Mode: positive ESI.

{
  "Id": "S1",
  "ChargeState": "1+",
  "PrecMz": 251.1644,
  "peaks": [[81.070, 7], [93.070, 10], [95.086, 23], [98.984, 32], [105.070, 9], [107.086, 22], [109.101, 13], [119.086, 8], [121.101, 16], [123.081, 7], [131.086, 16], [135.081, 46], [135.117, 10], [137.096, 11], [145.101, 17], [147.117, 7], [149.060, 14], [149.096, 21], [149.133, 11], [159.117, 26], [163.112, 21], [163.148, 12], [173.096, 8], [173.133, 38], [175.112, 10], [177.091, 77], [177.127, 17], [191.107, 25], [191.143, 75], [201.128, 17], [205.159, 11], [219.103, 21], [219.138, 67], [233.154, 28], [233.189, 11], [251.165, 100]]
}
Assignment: Likely formula C15H22O3 ([M+H]+, ion C15H23O3+). (p = 0.95). tR 9.3 min.
Annotated peaks: m/z 81.070 C6H9+; m/z 93.070 C7H9+; m/z 95.086 C7H11+; m/z 105.070 C8H9+; m/z 107.086 C8H11+; m/z 109.101 C8H13+; m/z 119.086 C9H11+; m/z 121.101 C9H13+; m/z 123.081 C8H11O+; m/z 131.086 C10H11+; m/z 135.081 C9H11O+; m/z 135.117 C10H15+; m/z 137.096 C9H13O+; m/z 145.101 C11H13+; m/z 147.117 C11H15+; m/z 149.060 C9H9O2+; m/z 149.096 C10H13O+; m/z 149.133 C11H17+; m/z 159.117 C12H15+; m/z 163.112 C11H15O+; m/z 163.148 C12H19+; m/z 173.096 C12H13O+; m/z 173.133 C13H17+; m/z 175.112 C12H15O+; m/z 177.091 C11H13O2+; m/z 177.127 C12H17O+; m/z 191.107 C12H15O2+; m/z 191.143 C13H19O+; m/z 201.128 C14H17O+; m/z 205.159 C14H21O+; m/z 219.138 C14H19O2+; m/z 233.154 C15H21O2+; m/z 251.165 C15H23O3+ (precursor)

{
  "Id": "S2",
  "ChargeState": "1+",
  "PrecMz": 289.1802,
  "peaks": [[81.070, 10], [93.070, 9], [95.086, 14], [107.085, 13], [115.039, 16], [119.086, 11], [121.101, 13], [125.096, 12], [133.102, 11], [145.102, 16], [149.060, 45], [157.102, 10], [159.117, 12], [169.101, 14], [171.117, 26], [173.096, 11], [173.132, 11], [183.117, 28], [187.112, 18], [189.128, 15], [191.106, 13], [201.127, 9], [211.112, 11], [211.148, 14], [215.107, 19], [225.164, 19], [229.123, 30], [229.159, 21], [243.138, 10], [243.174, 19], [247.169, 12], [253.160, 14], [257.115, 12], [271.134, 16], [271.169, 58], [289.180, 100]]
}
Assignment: The ion is C18H25O3+. (p = 0.99). tR 9.3 min.
Annotated peaks: m/z 81.070 C6H9+; m/z 93.070 C7H9+; m/z 95.086 C7H11+; m/z 107.085 C8H11+; m/z 115.039 C5H7O3+; m/z 119.086 C9H11+; m/z 121.101 C9H13+; m/z 125.096 C8H13O+; m/z 133.102 C10H13+; m/z 145.102 C11H13+; m/z 149.060 C9H9O2+; m/z 157.102 C12H13+; m/z 159.117 C12H15+; m/z 169.101 C13H13+; m/z 171.117 C13H15+; m/z 173.096 C12H13O+; m/z 173.132 C13H17+; m/z 183.117 C14H15+; m/z 187.112 C13H15O+; m/z 189.128 C13H17O+; m/z 191.106 C12H15O2+; m/z 201.127 C14H17O+; m/z 211.112 C15H15O+; m/z 211.148 C16H19+; m/z 215.107 C14H15O2+; m/z 225.164 C17H21+; m/z 229.123 C15H17O2+; m/z 229.159 C16H21O+; m/z 243.138 C16H19O2+; m/z 243.174 C17H23O+; m/z 247.169 C16H23O2+; m/z 253.160 C18H21O+; m/z 271.169 C18H23O2+; m/z 289.180 C18H25O3+ (precursor)

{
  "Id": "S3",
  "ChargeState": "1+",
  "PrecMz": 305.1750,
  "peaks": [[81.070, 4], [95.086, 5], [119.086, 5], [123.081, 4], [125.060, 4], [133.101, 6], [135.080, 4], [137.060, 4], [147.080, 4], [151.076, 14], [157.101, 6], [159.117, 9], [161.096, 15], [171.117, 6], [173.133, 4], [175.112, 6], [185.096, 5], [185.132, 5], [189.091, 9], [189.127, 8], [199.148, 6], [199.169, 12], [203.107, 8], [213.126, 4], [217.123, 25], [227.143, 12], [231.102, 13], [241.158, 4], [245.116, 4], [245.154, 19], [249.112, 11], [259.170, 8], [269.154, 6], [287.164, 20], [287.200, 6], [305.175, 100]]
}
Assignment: The ion is C18H25O4+. (p = 0.99). tR 9.3 min.
Annotated peaks: m/z 81.070 C6H9+; m/z 95.086 C7H11+; m/z 119.086 C9H11+; m/z 123.081 C8H11O+; m/z 125.060 C7H9O2+; m/z 133.101 C10H13+; m/z 135.080 C9H11O+; m/z 137.060 C8H9O2+; m/z 147.080 C10H11O+; m/z 151.076 C9H11O2+; m/z 157.101 C12H13+; m/z 159.117 C12H15+; m/z 161.096 C11H13O+; m/z 171.117 C13H15+; m/z 173.133 C13H17+; m/z 175.112 C12H15O+; m/z 185.096 C13H13O+; m/z 185.132 C14H17+; m/z 189.091 C12H13O2+; m/z 189.127 C13H17O+; m/z 199.148 C15H19+; m/z 203.107 C13H15O2+; m/z 217.123 C14H17O2+; m/z 227.143 C16H19O+; m/z 231.102 C14H15O3+; m/z 245.154 C16H21O2+; m/z 249.112 C14H17O4+; m/z 259.170 C17H23O2+; m/z 269.154 C18H21O2+; m/z 287.164 C18H23O3+; m/z 305.175 C18H25O4+ (precursor)

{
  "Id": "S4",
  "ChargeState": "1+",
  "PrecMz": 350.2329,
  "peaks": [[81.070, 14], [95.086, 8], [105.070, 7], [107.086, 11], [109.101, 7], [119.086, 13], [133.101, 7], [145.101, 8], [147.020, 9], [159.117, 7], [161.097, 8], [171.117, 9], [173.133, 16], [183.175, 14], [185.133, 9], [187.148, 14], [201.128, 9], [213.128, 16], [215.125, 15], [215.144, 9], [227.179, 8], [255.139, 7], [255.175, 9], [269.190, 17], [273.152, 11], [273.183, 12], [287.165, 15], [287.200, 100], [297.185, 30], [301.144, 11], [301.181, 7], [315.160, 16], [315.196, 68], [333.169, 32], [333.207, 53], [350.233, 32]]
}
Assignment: Likely formula C20H28O4 ([M+NH4]+, ion C20H32NO4+). (p = 0.97). tR 9.4 min.
Annotated peaks: m/z 81.070 C6H9+; m/z 95.086 C7H11+; m/z 105.070 C8H9+; m/z 107.086 C8H11+; m/z 109.101 C8H13+; m/z 119.086 C9H11+; m/z 133.101 C10H13+; m/z 145.101 C11H13+; m/z 159.117 C12H15+; m/z 161.097 C11H13O+; m/z 171.117 C13H15+; m/z 173.133 C13H17+; m/z 183.175 C12H23O+; m/z 185.133 C14H17+; m/z 187.148 C14H19+; m/z 201.128 C14H17O+; m/z 215.144 C15H19O+; m/z 227.179 C17H23+; m/z 255.139 C17H19O2+; m/z 255.175 C18H23O+; m/z 269.190 C19H25O+; m/z 287.165 C18H23O3+; m/z 287.200 C19H27O2+; m/z 297.185 C20H25O2+; m/z 301.181 C19H25O3+; m/z 315.196 C20H27O3+; m/z 333.207 C20H29O4+; m/z 350.233 C20H32NO4+ (precursor)

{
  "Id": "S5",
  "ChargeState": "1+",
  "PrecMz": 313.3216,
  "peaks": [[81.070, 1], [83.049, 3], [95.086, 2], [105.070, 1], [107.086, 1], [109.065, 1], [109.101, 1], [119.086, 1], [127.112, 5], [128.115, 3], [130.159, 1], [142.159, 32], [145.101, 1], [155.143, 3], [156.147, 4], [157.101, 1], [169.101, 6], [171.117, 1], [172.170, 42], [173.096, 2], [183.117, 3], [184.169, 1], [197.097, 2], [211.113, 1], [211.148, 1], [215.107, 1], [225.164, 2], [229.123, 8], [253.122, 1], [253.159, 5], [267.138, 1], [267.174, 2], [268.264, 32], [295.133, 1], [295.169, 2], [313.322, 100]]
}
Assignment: Likely formula C19H40N2O ([M+H]+, ion C19H41N2O+). (p = 0.94). tR 9.4 min.
Annotated peaks: m/z 83.049 C5H7O+; m/z 95.086 C7H11+; m/z 127.112 C8H15O+; m/z 142.159 C9H20N+; m/z 155.143 C10H19O+; m/z 172.170 C10H22NO+; m/z 268.264 C17H34NO+; m/z 313.322 C19H41N2O+ (precursor)

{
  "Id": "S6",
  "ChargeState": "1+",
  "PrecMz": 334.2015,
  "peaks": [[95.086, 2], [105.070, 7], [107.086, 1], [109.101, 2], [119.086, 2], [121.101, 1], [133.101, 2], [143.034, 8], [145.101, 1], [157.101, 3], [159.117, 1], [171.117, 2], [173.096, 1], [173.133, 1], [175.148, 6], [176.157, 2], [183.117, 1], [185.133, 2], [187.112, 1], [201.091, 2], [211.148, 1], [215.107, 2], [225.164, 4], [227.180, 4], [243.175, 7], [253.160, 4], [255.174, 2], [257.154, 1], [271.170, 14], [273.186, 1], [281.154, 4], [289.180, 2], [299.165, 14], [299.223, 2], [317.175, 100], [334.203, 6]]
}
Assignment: Likely formula C19H24O4 ([M+NH4]+, ion C19H28NO4+). (p = 0.99). tR 9.4 min.
Annotated peaks: m/z 105.070 C8H9+; m/z 143.034 C6H7O4+; m/z 175.148 C13H19+; m/z 227.180 C17H23+; m/z 243.175 C17H23O+; m/z 271.170 C18H23O2+; m/z 299.165 C19H23O3+; m/z 317.175 C19H25O4+; m/z 334.203 C19H28NO4+ (precursor)

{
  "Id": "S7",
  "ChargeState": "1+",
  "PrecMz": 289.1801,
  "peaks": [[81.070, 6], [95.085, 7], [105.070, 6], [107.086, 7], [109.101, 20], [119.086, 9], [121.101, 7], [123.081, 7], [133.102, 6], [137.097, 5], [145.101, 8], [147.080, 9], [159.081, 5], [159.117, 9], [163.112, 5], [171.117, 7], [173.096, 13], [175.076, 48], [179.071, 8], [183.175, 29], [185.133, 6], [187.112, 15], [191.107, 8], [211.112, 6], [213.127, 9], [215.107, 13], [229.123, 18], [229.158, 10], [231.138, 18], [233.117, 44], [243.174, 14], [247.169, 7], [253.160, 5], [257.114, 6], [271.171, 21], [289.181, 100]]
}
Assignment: The ion is C18H25O3+. Likely class: Prenol lipids. (p = 1.00). tR 9.5 min.
Annotated peaks: m/z 81.070 C6H9+; m/z 95.085 C7H11+; m/z 105.070 C8H9+; m/z 107.086 C8H11+; m/z 109.101 C8H13+; m/z 119.086 C9H11+; m/z 121.101 C9H13+; m/z 123.081 C8H11O+; m/z 133.102 C10H13+; m/z 137.097 C9H13O+; m/z 145.101 C11H13+; m/z 147.080 C10H11O+; m/z 159.081 C11H11O+; m/z 159.117 C12H15+; m/z 163.112 C11H15O+; m/z 171.117 C13H15+; m/z 173.096 C12H13O+; m/z 175.076 C11H11O2+; m/z 179.071 C10H11O3+; m/z 185.133 C14H17+; m/z 187.112 C13H15O+; m/z 191.107 C12H15O2+; m/z 211.112 C15H15O+; m/z 213.127 C15H17O+; m/z 215.107 C14H15O2+; m/z 229.123 C15H17O2+; m/z 231.138 C15H19O2+; m/z 233.117 C14H17O3+; m/z 243.174 C17H23O+; m/z 253.160 C18H21O+; m/z 271.171 C18H23O2+; m/z 289.181 C18H25O3+ (precursor)

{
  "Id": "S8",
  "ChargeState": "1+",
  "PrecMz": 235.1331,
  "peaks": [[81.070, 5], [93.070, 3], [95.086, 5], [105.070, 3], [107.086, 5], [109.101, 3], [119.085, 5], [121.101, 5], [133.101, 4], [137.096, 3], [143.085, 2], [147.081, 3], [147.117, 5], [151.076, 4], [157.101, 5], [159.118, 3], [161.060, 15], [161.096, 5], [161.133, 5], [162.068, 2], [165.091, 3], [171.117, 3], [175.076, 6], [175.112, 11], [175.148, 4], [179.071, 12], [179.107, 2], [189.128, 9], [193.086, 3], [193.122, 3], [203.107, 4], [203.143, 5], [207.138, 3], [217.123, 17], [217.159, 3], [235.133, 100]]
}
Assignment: Likely formula C14H18O3 ([M+H]+, ion C14H19O3+). (p = 0.72). tR 9.6 min.
Annotated peaks: m/z 81.070 C6H9+; m/z 93.070 C7H9+; m/z 95.086 C7H11+; m/z 105.070 C8H9+; m/z 107.086 C8H11+; m/z 109.101 C8H13+; m/z 119.085 C9H11+; m/z 121.101 C9H13+; m/z 133.101 C10H13+; m/z 137.096 C9H13O+; m/z 143.085 C11H11+; m/z 147.081 C10H11O+; m/z 147.117 C11H15+; m/z 151.076 C9H11O2+; m/z 157.101 C12H13+; m/z 159.118 C12H15+; m/z 161.060 C10H9O2+; m/z 161.096 C11H13O+; m/z 161.133 C12H17+; m/z 162.068 C10H10O2+•; m/z 165.091 C10H13O2+; m/z 171.117 C13H15+; m/z 175.076 C11H11O2+; m/z 175.112 C12H15O+; m/z 179.071 C10H11O3+; m/z 179.107 C11H15O2+; m/z 189.128 C13H17O+; m/z 193.086 C11H13O3+; m/z 193.122 C12H17O2+; m/z 203.107 C13H15O2+; m/z 207.138 C13H19O2+; m/z 217.123 C14H17O2+; m/z 235.133 C14H19O3+ (precursor)

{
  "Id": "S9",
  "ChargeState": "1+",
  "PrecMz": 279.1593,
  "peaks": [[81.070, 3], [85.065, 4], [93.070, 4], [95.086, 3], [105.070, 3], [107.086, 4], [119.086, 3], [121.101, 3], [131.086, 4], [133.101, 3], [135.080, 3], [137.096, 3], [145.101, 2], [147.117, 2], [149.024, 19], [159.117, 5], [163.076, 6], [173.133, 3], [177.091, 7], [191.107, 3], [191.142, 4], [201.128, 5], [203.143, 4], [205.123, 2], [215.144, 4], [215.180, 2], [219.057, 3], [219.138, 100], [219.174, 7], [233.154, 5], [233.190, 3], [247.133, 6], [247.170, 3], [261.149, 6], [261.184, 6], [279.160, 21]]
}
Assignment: The ion is C16H23O4+. (p = 1.00). tR 9.6 min.
Annotated peaks: m/z 149.024 C8H5O3+; m/z 159.117 C12H15+; m/z 163.076 C10H11O2+; m/z 177.091 C11H13O2+; m/z 201.128 C14H17O+; m/z 203.143 C14H19O+; m/z 219.138 C14H19O2+; m/z 233.154 C15H21O2+; m/z 247.133 C15H19O3+; m/z 261.149 C16H21O3+; m/z 279.160 C16H23O4+ (precursor)

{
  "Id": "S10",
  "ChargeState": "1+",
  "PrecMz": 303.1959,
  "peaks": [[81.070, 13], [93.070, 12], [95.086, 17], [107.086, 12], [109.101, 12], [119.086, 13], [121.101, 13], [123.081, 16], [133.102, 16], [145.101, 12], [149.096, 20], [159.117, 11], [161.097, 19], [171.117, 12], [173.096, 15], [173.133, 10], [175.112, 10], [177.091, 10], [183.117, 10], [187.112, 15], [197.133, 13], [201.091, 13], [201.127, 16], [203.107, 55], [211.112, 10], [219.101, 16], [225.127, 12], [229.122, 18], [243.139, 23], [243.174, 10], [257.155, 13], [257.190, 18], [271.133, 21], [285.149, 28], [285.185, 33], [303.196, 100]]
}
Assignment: The ion is C19H27O3+. (p = 1.00). tR 9.7 min.
Annotated peaks: m/z 81.070 C6H9+; m/z 93.070 C7H9+; m/z 95.086 C7H11+; m/z 107.086 C8H11+; m/z 109.101 C8H13+; m/z 119.086 C9H11+; m/z 121.101 C9H13+; m/z 123.081 C8H11O+; m/z 133.102 C10H13+; m/z 145.101 C11H13+; m/z 149.096 C10H13O+; m/z 159.117 C12H15+; m/z 161.097 C11H13O+; m/z 171.117 C13H15+; m/z 173.096 C12H13O+; m/z 173.133 C13H17+; m/z 175.112 C12H15O+; m/z 177.091 C11H13O2+; m/z 183.117 C14H15+; m/z 187.112 C13H15O+; m/z 197.133 C15H17+; m/z 201.091 C13H13O2+; m/z 201.127 C14H17O+; m/z 203.107 C13H15O2+; m/z 219.101 C13H15O3+; m/z 225.127 C16H17O+; m/z 229.122 C15H17O2+; m/z 243.139 C16H19O2+; m/z 243.174 C17H23O+; m/z 257.190 C18H25O+; m/z 285.185 C19H25O2+; m/z 303.196 C19H27O3+ (precursor)

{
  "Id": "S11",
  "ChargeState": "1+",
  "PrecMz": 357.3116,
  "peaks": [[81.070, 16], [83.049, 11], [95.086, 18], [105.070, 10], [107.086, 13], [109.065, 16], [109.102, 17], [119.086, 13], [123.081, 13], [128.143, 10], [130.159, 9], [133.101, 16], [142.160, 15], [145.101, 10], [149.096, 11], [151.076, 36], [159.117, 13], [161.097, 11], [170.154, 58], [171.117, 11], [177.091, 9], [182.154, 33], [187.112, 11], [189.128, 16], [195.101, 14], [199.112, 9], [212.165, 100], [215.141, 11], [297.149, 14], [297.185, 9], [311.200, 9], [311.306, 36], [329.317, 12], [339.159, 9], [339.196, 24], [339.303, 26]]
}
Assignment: Likely formula C20H40N2O3 ([M+H]+, ion C20H41N2O3+). (p = 0.83). tR 9.7 min.
Annotated peaks: m/z 81.070 C6H9+; m/z 83.049 C5H7O+; m/z 95.086 C7H11+; m/z 105.070 C8H9+; m/z 107.086 C8H11+; m/z 109.065 C7H9O+; m/z 109.102 C8H13+; m/z 119.086 C9H11+; m/z 123.081 C8H11O+; m/z 128.143 C8H18N+; m/z 130.159 C8H20N+; m/z 133.101 C10H13+; m/z 142.160 C9H20N+; m/z 145.101 C11H13+; m/z 149.096 C10H13O+; m/z 151.076 C9H11O2+; m/z 159.117 C12H15+; m/z 161.097 C11H13O+; m/z 170.154 C10H20NO+; m/z 171.117 C13H15+; m/z 177.091 C11H13O2+; m/z 182.154 C11H20NO+; m/z 187.112 C13H15O+; m/z 189.128 C13H17O+; m/z 195.101 C11H15O3+; m/z 212.165 C12H22NO2+; m/z 311.306 C19H39N2O+; m/z 329.317 C19H41N2O2+

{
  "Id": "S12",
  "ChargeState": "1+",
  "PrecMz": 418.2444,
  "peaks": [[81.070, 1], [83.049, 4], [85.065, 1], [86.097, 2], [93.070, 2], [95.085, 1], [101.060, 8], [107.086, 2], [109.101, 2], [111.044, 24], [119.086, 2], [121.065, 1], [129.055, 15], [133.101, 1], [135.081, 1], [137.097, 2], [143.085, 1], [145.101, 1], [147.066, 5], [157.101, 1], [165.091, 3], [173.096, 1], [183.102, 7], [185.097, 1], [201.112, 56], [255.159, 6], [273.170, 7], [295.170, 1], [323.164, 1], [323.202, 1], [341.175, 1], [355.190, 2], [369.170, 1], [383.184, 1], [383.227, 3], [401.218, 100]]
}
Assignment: The ion is C20H36NO8+. (p = 1.00). tR 9.7 min.
Annotated peaks: m/z 101.060 C5H9O2+; m/z 111.044 C6H7O2+; m/z 129.055 C6H9O3+; m/z 147.066 C6H11O4+; m/z 183.102 C10H15O3+; m/z 201.112 C10H17O4+; m/z 255.159 C14H23O4+; m/z 273.170 C14H25O5+; m/z 401.218 C20H33O8+

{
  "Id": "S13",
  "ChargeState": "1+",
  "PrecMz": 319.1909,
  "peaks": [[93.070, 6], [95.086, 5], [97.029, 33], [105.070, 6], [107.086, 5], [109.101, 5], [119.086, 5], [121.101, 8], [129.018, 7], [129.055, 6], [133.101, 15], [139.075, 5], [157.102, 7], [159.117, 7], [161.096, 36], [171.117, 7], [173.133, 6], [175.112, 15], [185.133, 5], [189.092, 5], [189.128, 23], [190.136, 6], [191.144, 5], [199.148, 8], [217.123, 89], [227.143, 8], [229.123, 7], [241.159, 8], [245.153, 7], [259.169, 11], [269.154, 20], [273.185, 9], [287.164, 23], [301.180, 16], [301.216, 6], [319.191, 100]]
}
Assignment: The ion is C19H27O4+. (p = 1.00). tR 9.7 min.
Annotated peaks: m/z 93.070 C7H9+; m/z 95.086 C7H11+; m/z 97.029 C5H5O2+; m/z 105.070 C8H9+; m/z 107.086 C8H11+; m/z 109.101 C8H13+; m/z 119.086 C9H11+; m/z 121.101 C9H13+; m/z 129.018 C5H5O4+; m/z 129.055 C6H9O3+; m/z 133.101 C10H13+; m/z 139.075 C8H11O2+; m/z 157.102 C12H13+; m/z 159.117 C12H15+; m/z 161.096 C11H13O+; m/z 171.117 C13H15+; m/z 173.133 C13H17+; m/z 175.112 C12H15O+; m/z 185.133 C14H17+; m/z 189.092 C12H13O2+; m/z 189.128 C13H17O+; m/z 191.144 C13H19O+; m/z 199.148 C15H19+; m/z 217.123 C14H17O2+; m/z 227.143 C16H19O+; m/z 229.123 C15H17O2+; m/z 241.159 C17H21O+; m/z 245.153 C16H21O2+; m/z 259.169 C17H23O2+; m/z 269.154 C18H21O2+; m/z 273.185 C18H25O2+; m/z 287.164 C18H23O3+; m/z 301.180 C19H25O3+; m/z 319.191 C19H27O4+ (precursor)

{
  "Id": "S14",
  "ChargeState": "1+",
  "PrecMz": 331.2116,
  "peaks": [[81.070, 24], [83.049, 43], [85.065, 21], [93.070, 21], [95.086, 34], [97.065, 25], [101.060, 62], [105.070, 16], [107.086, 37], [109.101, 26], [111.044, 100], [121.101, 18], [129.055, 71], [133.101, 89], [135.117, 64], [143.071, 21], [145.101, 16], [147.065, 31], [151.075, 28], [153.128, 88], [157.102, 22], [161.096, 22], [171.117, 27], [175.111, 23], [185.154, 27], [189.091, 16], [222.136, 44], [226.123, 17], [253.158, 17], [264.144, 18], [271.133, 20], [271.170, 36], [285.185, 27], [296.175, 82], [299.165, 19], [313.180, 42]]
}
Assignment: Likely formula C17H30O6 ([M+H]+, ion C17H31O6+). (p = 0.97). tR 9.7 min.
Annotated peaks: m/z 81.070 C6H9+; m/z 83.049 C5H7O+; m/z 85.065 C5H9O+; m/z 93.070 C7H9+; m/z 95.086 C7H11+; m/z 97.065 C6H9O+; m/z 101.060 C5H9O2+; m/z 105.070 C8H9+; m/z 107.086 C8H11+; m/z 109.101 C8H13+; m/z 111.044 C6H7O2+; m/z 121.101 C9H13+; m/z 129.055 C6H9O3+; m/z 133.101 C10H13+; m/z 135.117 C10H15+; m/z 143.071 C7H11O3+; m/z 145.101 C11H13+; m/z 147.065 C6H11O4+; m/z 151.075 C9H11O2+; m/z 153.128 C10H17O+; m/z 157.102 C12H13+; m/z 161.096 C11H13O+; m/z 171.117 C13H15+; m/z 175.111 C12H15O+; m/z 185.154 C11H21O2+

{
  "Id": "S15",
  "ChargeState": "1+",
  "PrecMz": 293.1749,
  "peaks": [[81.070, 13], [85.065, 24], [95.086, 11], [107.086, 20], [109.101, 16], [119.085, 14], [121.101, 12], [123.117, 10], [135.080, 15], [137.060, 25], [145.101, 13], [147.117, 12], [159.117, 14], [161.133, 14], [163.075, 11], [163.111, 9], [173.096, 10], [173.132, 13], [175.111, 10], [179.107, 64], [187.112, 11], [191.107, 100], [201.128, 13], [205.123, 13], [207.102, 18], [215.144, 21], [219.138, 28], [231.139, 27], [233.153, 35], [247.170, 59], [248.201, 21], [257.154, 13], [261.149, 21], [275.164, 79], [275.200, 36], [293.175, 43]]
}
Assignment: The ion is C17H25O4+. May be an in-source fragment. (p = 1.00). tR 9.7 min.
Annotated peaks: m/z 81.070 C6H9+; m/z 85.065 C5H9O+; m/z 95.086 C7H11+; m/z 107.086 C8H11+; m/z 109.101 C8H13+; m/z 119.085 C9H11+; m/z 121.101 C9H13+; m/z 123.117 C9H15+; m/z 135.080 C9H11O+; m/z 137.060 C8H9O2+; m/z 145.101 C11H13+; m/z 147.117 C11H15+; m/z 159.117 C12H15+; m/z 161.133 C12H17+; m/z 163.075 C10H11O2+; m/z 163.111 C11H15O+; m/z 173.096 C12H13O+; m/z 173.132 C13H17+; m/z 175.111 C12H15O+; m/z 179.107 C11H15O2+; m/z 187.112 C13H15O+; m/z 191.107 C12H15O2+; m/z 201.128 C14H17O+; m/z 205.123 C13H17O2+; m/z 207.102 C12H15O3+; m/z 215.144 C15H19O+; m/z 219.138 C14H19O2+; m/z 231.139 C15H19O2+; m/z 233.153 C15H21O2+; m/z 247.170 C16H23O2+; m/z 257.154 C17H21O2+; m/z 261.149 C16H21O3+; m/z 275.164 C17H23O3+; m/z 293.175 C17H25O4+ (precursor)

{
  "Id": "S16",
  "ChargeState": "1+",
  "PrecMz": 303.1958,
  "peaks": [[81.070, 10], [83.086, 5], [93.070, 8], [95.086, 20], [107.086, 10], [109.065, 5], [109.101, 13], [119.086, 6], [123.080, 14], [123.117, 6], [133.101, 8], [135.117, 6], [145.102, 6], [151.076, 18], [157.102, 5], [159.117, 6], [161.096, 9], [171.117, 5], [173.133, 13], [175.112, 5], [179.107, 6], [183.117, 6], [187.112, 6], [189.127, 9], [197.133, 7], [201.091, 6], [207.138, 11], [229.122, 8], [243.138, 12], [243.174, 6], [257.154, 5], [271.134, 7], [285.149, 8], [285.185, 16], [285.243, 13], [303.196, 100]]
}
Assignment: The ion is C19H27O3+. (p = 1.00). tR 9.8 min.
Annotated peaks: m/z 81.070 C6H9+; m/z 83.086 C6H11+; m/z 93.070 C7H9+; m/z 95.086 C7H11+; m/z 107.086 C8H11+; m/z 109.065 C7H9O+; m/z 109.101 C8H13+; m/z 119.086 C9H11+; m/z 123.080 C8H11O+; m/z 123.117 C9H15+; m/z 133.101 C10H13+; m/z 135.117 C10H15+; m/z 145.102 C11H13+; m/z 151.076 C9H11O2+; m/z 157.102 C12H13+; m/z 159.117 C12H15+; m/z 161.096 C11H13O+; m/z 171.117 C13H15+; m/z 173.133 C13H17+; m/z 175.112 C12H15O+; m/z 179.107 C11H15O2+; m/z 183.117 C14H15+; m/z 187.112 C13H15O+; m/z 189.127 C13H17O+; m/z 197.133 C15H17+; m/z 201.091 C13H13O2+; m/z 207.138 C13H19O2+; m/z 229.122 C15H17O2+; m/z 243.138 C16H19O2+; m/z 243.174 C17H23O+; m/z 257.154 C17H21O2+; m/z 285.185 C19H25O2+; m/z 303.196 C19H27O3+ (precursor)

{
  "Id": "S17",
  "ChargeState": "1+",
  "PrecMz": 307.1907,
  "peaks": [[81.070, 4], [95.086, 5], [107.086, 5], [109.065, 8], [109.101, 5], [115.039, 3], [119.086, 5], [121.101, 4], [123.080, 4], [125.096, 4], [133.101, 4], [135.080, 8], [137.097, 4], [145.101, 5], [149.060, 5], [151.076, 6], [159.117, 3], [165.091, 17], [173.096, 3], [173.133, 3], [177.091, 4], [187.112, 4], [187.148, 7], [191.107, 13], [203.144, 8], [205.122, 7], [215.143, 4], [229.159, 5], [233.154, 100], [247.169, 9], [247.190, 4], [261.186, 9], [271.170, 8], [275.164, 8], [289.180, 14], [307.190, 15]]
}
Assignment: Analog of 9a-hydroxy-3,4a,5-trimethyl-5,6,7,8,8a,9-hexahydro-4H-benzo[f][1]benzofuran-2-one (CC1=C2CC3(C)C(C)CCCC3CC2(O)OC1=O); mass difference +56.0262, +C3H4O. Likely C18H26O4, observed as [M+H]+. The scaffold is a hypothesis. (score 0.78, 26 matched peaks). tR 9.8 min.
Annotated peaks: m/z 81.070 C6H9+; m/z 95.086 C7H11+; m/z 107.086 C8H11+; m/z 109.065 C7H9O+; m/z 109.101 C8H13+; m/z 119.086 C9H11+; m/z 121.101 C9H13+; m/z 123.080 C8H11O+; m/z 125.096 C8H13O+; m/z 133.101 C10H13+; m/z 135.080 C9H11O+; m/z 137.097 C9H13O+; m/z 145.101 C11H13+; m/z 149.060 C9H9O2+; m/z 151.076 C9H11O2+; m/z 159.117 C12H15+; m/z 165.091 C10H13O2+; m/z 173.096 C12H13O+; m/z 177.091 C11H13O2+; m/z 187.112 C13H15O+; m/z 187.148 C14H19+; m/z 191.107 C12H15O2+; m/z 203.144 C14H19O+; m/z 205.122 C13H17O2+; m/z 215.143 C15H19O+; m/z 233.154 C15H21O2+; m/z 261.186 C17H25O2+; m/z 271.170 C18H23O2+; m/z 289.180 C18H25O3+; m/z 307.190 C18H27O4+ (precursor)

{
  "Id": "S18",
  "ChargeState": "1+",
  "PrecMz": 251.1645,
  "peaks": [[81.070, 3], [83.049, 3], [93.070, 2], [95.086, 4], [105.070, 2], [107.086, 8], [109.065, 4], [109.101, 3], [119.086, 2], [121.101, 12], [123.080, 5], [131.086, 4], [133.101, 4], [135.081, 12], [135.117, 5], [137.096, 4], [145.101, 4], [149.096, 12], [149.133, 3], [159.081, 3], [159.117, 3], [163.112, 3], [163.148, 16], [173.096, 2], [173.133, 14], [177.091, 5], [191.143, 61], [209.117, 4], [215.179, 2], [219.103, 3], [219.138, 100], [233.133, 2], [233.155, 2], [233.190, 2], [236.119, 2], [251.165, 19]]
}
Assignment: Likely formula C15H22O3 ([M+H]+, ion C15H23O3+). (p = 0.96). tR 9.9 min.
Annotated peaks: m/z 95.086 C7H11+; m/z 107.086 C8H11+; m/z 109.065 C7H9O+; m/z 121.101 C9H13+; m/z 123.080 C8H11O+; m/z 135.081 C9H11O+; m/z 135.117 C10H15+; m/z 137.096 C9H13O+; m/z 149.096 C10H13O+; m/z 163.148 C12H19+; m/z 173.133 C13H17+; m/z 177.091 C11H13O2+; m/z 191.143 C13H19O+; m/z 219.138 C14H19O2+; m/z 251.165 C15H23O3+ (precursor)

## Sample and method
Source given for the study: Ocean Environmental Samples
MS platform: Q Exactive
Method: Q Exactive LC-MS
Data set: 220420 PlumesBlooms EnvMetabOrbi
MassIVE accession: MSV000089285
